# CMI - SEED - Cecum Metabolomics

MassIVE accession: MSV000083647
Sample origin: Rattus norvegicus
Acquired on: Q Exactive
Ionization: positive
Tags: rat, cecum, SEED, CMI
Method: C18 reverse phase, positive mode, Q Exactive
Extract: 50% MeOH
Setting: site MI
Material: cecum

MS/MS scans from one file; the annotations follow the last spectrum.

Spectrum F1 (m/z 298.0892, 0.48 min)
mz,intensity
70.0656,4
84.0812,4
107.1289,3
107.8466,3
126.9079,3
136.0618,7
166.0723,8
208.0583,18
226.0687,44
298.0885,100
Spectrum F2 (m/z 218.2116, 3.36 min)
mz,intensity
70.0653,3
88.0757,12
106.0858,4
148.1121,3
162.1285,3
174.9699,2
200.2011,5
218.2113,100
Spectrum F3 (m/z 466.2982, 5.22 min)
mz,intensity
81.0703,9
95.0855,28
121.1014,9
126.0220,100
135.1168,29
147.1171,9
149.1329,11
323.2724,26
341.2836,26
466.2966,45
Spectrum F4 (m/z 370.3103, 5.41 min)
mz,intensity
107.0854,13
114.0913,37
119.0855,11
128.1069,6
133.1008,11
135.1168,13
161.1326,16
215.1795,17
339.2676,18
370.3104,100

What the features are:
F1 (298.0892): Ion C11H17NNaO7+, likely [M+Na]+ of C11H17NO7; structure open.
Ranked candidates for C11H17NO7 [M+Na]+: 41% CC(O)=NC1C2OCC(O2)C(O)C1OC(C)C(=O)O; 17% C=CC(=O)N(C(C)=O)C1C(O)OC(CO)C(O)C1O; 5% CC(=O)NC1C2COC(O2)C(O)C1OC(C)C(=O)O; 37% something else
Peak formulas, by exact mass: 70.0656 = C4H8N+; 84.0812 = C5H10N+; 208.0583 = C8H11NNaO4+ (C3H6O3 lost); 226.0687 = C8H13NNaO5+ (C3H4O2 lost); 298.0885 = precursor
F2 (218.2116): The ion is C12H28NO2+. Estimated probability 1.00.
Peak formulas, by exact mass: 200.2011 = C12H26NO+ (H2O lost); 218.2113 = precursor
F3 (466.2982): The ion is C26H44NO4S+. Class: Steroids and steroid derivatives.
Peak formulas, by exact mass: 81.0703 = C6H9+; 95.0855 = C7H11+; 121.1014 = C9H13+; 126.0220 = C2H8NO3S+; 135.1168 = C10H15+; 147.1171 = C11H15+; 149.1329 = C11H17+; 323.2724 = C24H35+ (C2H9NO4S lost); 341.2836 = C24H37O+ (C2H7NO3S lost); 466.2966 = precursor
F4 (370.3103): Ion C25H40NO+, likely [M+H-2H2O]+ of C25H43NO3; structure open. Class: Steroids and steroid derivatives.
Ranked candidates: 16% CNC(=O)CCC(C)C1CCC2C3CCC4CC(O)CCC4(C)C3CC(O)C12C as [M+H-2H2O]+ (in silico); 6% CNC(=O)CCC(C)C1CCC2C3CC=C4CC(O)CCC4(C)C3CCC12C as [M+H-H2O]+; 4% CNC(=O)CCC(C)C1CCC2C3C(O)CC4CCCCC4(C)C3CC(O)C12C as [M+H-2H2O]+; 74% something else
Peak formulas, by exact mass: 107.0854 = C8H11+; 114.0913 = C6H12NO+; 119.0855 = C9H11+; 128.1069 = C7H14NO+; 133.1008 = C10H13+; 135.1168 = C10H15+; 161.1326 = C12H17+; 215.1795 = C16H23+ (C9H17NO lost); 339.2676 = C24H35O+ (CH5N lost); 370.3104 = precursor
